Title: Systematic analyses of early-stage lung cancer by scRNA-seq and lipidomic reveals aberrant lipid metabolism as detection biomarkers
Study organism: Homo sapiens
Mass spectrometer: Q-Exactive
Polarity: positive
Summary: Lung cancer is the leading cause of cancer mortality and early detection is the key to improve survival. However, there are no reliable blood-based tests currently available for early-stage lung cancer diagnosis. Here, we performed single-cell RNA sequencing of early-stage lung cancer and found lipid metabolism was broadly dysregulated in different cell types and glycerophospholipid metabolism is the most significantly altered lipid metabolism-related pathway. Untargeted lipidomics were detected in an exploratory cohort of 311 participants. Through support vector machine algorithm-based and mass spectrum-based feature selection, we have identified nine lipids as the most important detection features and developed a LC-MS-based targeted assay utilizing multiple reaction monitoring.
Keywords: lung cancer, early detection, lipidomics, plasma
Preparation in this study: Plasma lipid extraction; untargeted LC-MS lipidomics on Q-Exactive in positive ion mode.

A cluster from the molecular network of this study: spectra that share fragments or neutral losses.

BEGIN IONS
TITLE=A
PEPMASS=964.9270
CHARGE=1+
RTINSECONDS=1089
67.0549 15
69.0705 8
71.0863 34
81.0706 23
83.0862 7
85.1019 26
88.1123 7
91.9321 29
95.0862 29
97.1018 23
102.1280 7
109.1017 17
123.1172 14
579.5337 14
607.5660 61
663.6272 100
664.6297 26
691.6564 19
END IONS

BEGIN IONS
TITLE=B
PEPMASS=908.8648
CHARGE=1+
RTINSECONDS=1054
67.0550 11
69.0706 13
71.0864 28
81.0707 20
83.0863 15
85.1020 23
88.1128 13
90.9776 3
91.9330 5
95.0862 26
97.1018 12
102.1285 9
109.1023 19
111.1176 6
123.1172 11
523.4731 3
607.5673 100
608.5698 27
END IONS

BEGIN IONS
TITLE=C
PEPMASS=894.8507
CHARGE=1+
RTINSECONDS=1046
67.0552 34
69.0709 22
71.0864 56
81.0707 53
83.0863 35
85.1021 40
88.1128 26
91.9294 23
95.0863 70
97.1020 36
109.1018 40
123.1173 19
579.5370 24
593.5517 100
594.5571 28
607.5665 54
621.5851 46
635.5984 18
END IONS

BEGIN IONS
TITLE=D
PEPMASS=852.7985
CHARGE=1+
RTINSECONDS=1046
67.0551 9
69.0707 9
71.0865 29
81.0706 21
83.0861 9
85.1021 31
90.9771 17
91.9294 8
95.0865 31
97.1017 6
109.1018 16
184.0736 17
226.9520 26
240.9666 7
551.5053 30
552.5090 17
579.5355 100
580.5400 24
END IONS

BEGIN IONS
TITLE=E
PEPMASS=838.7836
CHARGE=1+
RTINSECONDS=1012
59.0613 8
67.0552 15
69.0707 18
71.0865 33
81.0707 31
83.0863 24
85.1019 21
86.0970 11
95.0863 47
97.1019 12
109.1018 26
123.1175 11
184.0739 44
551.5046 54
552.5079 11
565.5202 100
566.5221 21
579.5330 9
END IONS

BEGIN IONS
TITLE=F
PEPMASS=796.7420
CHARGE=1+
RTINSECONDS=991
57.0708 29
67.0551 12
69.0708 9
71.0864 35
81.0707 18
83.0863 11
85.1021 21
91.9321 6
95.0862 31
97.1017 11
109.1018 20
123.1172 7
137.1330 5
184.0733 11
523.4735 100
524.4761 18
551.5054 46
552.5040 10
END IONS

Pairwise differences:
F to E: +42.0416, +C3H6
F to D: +56.0565, +C4H8
E to C: +56.0671, +C4H8
C to A: +70.0763, +C5H10
C to B: +14.0141, +CH2

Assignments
F: Fragments: 551.5054 C35H67O4+, 523.4735 C33H63O4+, 95.0862 C7H11+, 71.0864 C5H11+. Level 3: TG 46:0 | C49H94O6 | [M+NH4]+.
E: The ion is best explained as C52H104NO6+.
D: Lipid: TG 50:0 (C53H102O6, [M+NH4]+). Only the total of carbons and double bonds is known.
C: Ion formula C56H112NO6+; adduct and structure open.
A: Ion formula C61H122NO6+; adduct and structure open.
B: Ion formula C57H114NO6+; adduct and structure open.
